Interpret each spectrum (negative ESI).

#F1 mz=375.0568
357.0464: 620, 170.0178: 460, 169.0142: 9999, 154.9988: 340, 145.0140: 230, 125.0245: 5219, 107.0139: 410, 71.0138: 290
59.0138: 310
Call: Ion C14H15O12-, likely [M-H]- of C14H16O12; structure open. Energy setting: 27.5.
Structure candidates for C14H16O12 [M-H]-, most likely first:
  COC(=O)C(OC(=O)c1cc(O)c(O)c(O)c1)C(O)C(O)C(O)C(=O)O 0.16
  COC(=O)C(O)C(O)C(O)C(OC(=O)c1cc(O)c(O)c(O)c1)C(=O)O 0.05
  not listed 0.79
Peaks:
  m/z 357.0464 C14H13O11- loss of H2O
  m/z 169.0142 C7H5O5-
  m/z 125.0245 C6H5O3-

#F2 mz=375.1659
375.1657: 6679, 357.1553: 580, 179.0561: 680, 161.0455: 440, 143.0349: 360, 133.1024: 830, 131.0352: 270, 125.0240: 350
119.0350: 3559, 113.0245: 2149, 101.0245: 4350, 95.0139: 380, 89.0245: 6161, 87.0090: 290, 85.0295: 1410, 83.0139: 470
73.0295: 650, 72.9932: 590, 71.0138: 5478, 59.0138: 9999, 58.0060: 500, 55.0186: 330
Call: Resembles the [M-H]- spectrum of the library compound (CC1=C(COC2OC(CO)C(O)C(O)C2O)C(C(CO)C(=O)O)CC1, m/z 361.1504); the precursor differs by +CH2. Likely C17H28O9, observed as [M-H]-. Likely change: one more CH2 (methylated form or homolog). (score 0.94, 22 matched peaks). Energy setting: 27.5.
Peaks:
  m/z 375.1657 C17H27O9- (precursor)
  m/z 357.1553 C17H25O8- loss of H2O
  m/z 179.0561 C6H11O6- loss of C11H16O3
  m/z 161.0455 C6H9O5-
  m/z 143.0349 C6H7O4-
  m/z 133.1024 C10H13-
  m/z 131.0352 C5H7O4-
  m/z 119.0350 C4H7O4-
  m/z 113.0245 C5H5O3-
  m/z 101.0245 C4H5O3-
  m/z 95.0139 C5H3O2-
  m/z 89.0245 C3H5O3-
  m/z 87.0090 C3H3O3-
  m/z 85.0295 C4H5O2-
  m/z 83.0139 C4H3O2-
  m/z 73.0295 C3H5O2-
  m/z 72.9932 C2HO3-
  m/z 71.0138 C3H3O2-
  m/z 59.0138 C2H3O2-
  m/z 55.0186 C3H3O-

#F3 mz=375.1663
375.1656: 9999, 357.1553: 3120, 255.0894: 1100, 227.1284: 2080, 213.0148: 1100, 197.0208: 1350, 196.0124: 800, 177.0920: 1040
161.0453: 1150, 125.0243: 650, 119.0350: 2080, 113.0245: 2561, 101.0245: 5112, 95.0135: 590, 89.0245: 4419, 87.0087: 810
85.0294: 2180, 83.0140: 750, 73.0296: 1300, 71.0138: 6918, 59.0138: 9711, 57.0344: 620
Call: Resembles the [M-H]- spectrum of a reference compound (CC1=C(COC2OC(CO)C(O)C(O)C2O)C(C(CO)C(=O)O)CC1, m/z 361.1504); the precursor differs by +CH2. So [M-H]- of C17H28O9. Suggests one more CH2 (methylated form or homolog). The link is tentative. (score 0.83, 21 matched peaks). Energy setting: 27.5.
Peaks:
  m/z 375.1656 C17H27O9- (precursor)
  m/z 357.1553 C17H25O8- loss of H2O
  m/z 177.0920 C11H13O2- loss of C6H14O7
  m/z 161.0453 C6H9O5-
  m/z 119.0350 C4H7O4-
  m/z 113.0245 C5H5O3-
  m/z 101.0245 C4H5O3-
  m/z 95.0135 C5H3O2-
  m/z 89.0245 C3H5O3-
  m/z 87.0087 C3H3O3-
  m/z 85.0294 C4H5O2-
  m/z 83.0140 C4H3O2-
  m/z 73.0296 C3H5O2-
  m/z 71.0138 C3H3O2-
  m/z 59.0138 C2H3O2-
  m/z 57.0344 C3H5O-

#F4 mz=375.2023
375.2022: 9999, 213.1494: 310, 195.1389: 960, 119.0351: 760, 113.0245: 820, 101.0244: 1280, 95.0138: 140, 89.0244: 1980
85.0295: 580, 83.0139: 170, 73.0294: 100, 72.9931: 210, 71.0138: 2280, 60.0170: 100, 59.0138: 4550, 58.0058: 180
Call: The ion is C18H31O8-. Energy setting: 27.5.
Peaks:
  m/z 375.2022 C18H31O8- (precursor)
  m/z 213.1494 C12H21O3- loss of C6H10O5
  m/z 195.1389 C12H19O2- loss of C6H12O6
  m/z 119.0351 C4H7O4-
  m/z 113.0245 C5H5O3-
  m/z 101.0244 C4H5O3-
  m/z 89.0244 C3H5O3-
  m/z 85.0295 C4H5O2-
  m/z 72.9931 C2HO3-
  m/z 71.0138 C3H3O2-
  m/z 59.0138 C2H3O2-

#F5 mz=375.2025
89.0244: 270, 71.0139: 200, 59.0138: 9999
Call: The ion is C18H31O8-. Energy setting: 27.5.
Peaks:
  m/z 59.0138 C2H3O2-

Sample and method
Source given for the study: Toxicodendron succedaneum
Acquired on: Q Exactive
Dataset: Reference metabolome of Toxicodendron succedaneum, several tissues, redundant spectra removed
